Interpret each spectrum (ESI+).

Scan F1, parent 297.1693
strong (>30%): 67.055 [C5H7+] 69.034 [C4H5O+] 79.055 [C6H7+] 81.034 [C5H5O+] 81.070 [C6H9+] 85.029 [C4H5O2+] 93.070 [C7H9+] 107.086 [C8H11+] 109.101 [C8H13+] 123.117 [C9H15+] 135.117 [C10H15+] 297.169 [C16H25O5+ (precursor)]
medium (5-30%): 53.039 [C4H5+] 55.055 [C4H7+] 57.034 [C3H5O+] 61.029 [C2H5O2+] 69.070 [C5H9+] 71.050 [C4H7O+] 83.050 [C5H7O+] 91.054 [C7H7+] 95.086 [C7H11+] 97.029 [C5H5O2+] 99.044 [C5H7O2+] 105.070 [C8H9+] 111.044 [C6H7O2+] 127.039 [C6H7O3+] 145.049 [C6H9O4+] 153.127 [C10H17O+]
-> Composition C16H25O5+; not identified further. Collision energy 27.5.

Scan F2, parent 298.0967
strong (>30%): 136.062 [C5H6N5+ protonated adenine]
medium (5-30%): 61.011 [C2H5S+] 85.029 [C4H5O2+]
weak (<5%): 75.027 [C3H7S+] 97.029 101.096 298.096 [C11H16N5O3S+ (precursor)]
-> C11H15N5O3S, seen as [M+H]+; assigned to 5'-methylthioadenosine, CSCC1OC(n2cnc3c(N)ncnc32)C(O)C1O. Class: 5'-deoxyribonucleosides. Collision energy 27.5.
Ranked candidates for C11H15N5O3S [M+H]+: 5'-methylthioadenosine, CSCC1OC(n2cnc3c(N)ncnc32)C(O)C1O (0.95) | other (0.05)

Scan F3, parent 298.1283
strong (>30%): 83.086 [C6H11+] 85.029 [C4H5O2+] 118.065 [C8H8N+] 120.044 [C7H6NO+] 132.081 [C9H10N+] 146.060 [C9H8NO+] 160.076 [C10H10NO+] 298.128 [C14H20NO6+ (precursor)]
medium (5-30%): 55.019 [C3H3O+] 55.055 [C4H7+] 57.034 [C3H5O+] 61.029 [C2H5O2+] 69.034 [C4H5O+] 81.034 [C5H5O+] 94.065 [C6H8N+] 97.029 [C5H5O2+] 101.096 [C6H13O+] 123.044 [C7H7O2+] 127.039 [C6H7O3+] 130.065 [C9H8N+] 136.075 [C8H10NO+] 139.038 [C7H7O3+] 145.049 [C6H9O4+] 148.076 [C9H10NO+] 172.075 [C11H10NO+] 184.075 [C12H10NO+] 198.091 [C13H12NO+] 280.117
-> Ion C14H20NO6+, likely [M+H]+ of C14H19NO6; structure open. Collision energy 27.5.
Ranked candidates for C14H19NO6 [M+H]+: Nc1ccccc1C(=O)CC1OC(CO)C(O)C(O)C1O (in silico) (0.13) | N-(4-acetylphenyl)-beta-d-galactopyranosylamine, CC(=O)c1ccc(NC2OC(CO)C(O)C(O)C2O)cc1 (0.04) | other (0.83)

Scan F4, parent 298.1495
strong (>30%): 101.060 [C5H9O2+]
medium (5-30%): 55.055 [C4H7+] 59.050 [C3H7O+] 73.065 [C4H9O+] 83.050 [C5H7O+] 85.029 [C4H5O2+] 119.070
weak (<5%): 57.034 [C3H5O+] 61.029 [C2H5O2+] 69.034 [C4H5O+] 97.029 [C5H5O2+] 124.039 127.039 145.049
-> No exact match. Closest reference: 2-methylidene-4-[(2R,3R,4S,5S,6R)-3,4,5-trihydroxy-6-(hydroxymethyl)oxan-2-yl]oxybutanoic acid, C=C(CCOC1OC(CO)C(O)C(O)C1O)C(=O)O ([M+NH4]+ 296.1340), shifted by +2.0157 (+H2). (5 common, 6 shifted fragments) Formula C11H20O8, [M+NH4]+. The link is tentative. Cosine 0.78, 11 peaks. Collision energy 27.5.

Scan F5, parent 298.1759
strong (>30%): 82.066 [C5H8N+] 108.081 [C7H10N+] 110.060 [C6H8NO+] 136.075 [C8H10NO+] 179.154 [C11H19N2+] 181.133 [C10H17N2O+] 207.149 [C12H19N2O+ loss of C2H5NO3] 227.138 [C11H19N2O3+ loss of C3H5NO] 253.154 [C13H21N2O3+ loss of CH3NO] 298.175 [C14H24N3O4+ (precursor)]
medium (5-30%): 55.055 [C4H7+] 67.055 [C5H7+] 72.045 [C3H6NO+] 72.081 [C4H10N+] 81.070 [C6H9+] 83.050 [C5H7O+] 94.065 [C6H8N+] 95.049 [C6H7O+] 98.097 [C6H12N+] 136.112 [C9H14N+] 148.112 [C10H14N+] 153.102 [C8H13N2O+] 154.086 [C8H12NO2+] 164.107 [C10H14NO+] 165.102 [C9H13N2O+] 181.097 [C9H13N2O2+] 182.118 [C10H16NO2+] 189.138 [C12H17N2+]
-> Tentative composition C14H24N3O4+. Collision energy 27.5.

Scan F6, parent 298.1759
strong (>30%): 82.066 [C5H8N+] 108.081 [C7H10N+] 110.060 [C6H8NO+] 136.076 [C8H10NO+] 179.154 [C11H19N2+] 181.133 [C10H17N2O+] 207.149 [C12H19N2O+ loss of C2H5NO3] 227.139 [C11H19N2O3+ loss of C3H5NO] 253.154 [C13H21N2O3+ loss of CH3NO] 298.176 [C14H24N3O4+ (precursor)]
medium (5-30%): 55.055 [C4H7+] 67.055 [C5H7+] 72.045 [C3H6NO+] 72.081 [C4H10N+] 81.070 [C6H9+] 94.065 [C6H8N+] 110.097 [C7H12N+] 136.112 [C9H14N+] 148.112 [C10H14N+] 153.102 [C8H13N2O+] 154.087 [C8H12NO2+] 164.107 [C10H14NO+] 165.102 [C9H13N2O+] 181.098 [C9H13N2O2+] 182.117 [C10H16NO2+] 189.138 [C12H17N2+]
weak (<5%): 98.097 [C6H12N+] 209.129 [C11H17N2O2+ loss of C3H7NO2]
-> Tentative composition C14H24N3O4+. Collision energy 27.5.

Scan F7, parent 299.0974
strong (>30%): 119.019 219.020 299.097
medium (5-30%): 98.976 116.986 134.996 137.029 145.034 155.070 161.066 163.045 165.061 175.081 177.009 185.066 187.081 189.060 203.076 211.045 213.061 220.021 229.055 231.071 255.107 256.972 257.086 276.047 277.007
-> No confident match or formula. Collision energy 27.5.

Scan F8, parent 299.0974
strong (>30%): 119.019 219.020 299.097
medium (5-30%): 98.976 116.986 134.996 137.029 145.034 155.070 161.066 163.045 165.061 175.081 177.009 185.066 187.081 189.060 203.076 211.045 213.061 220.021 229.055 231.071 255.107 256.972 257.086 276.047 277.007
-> Not annotated. Collision energy 27.5.

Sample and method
Organism listed for the study: Prunus persica
Acquired on: Q Exactive
Title: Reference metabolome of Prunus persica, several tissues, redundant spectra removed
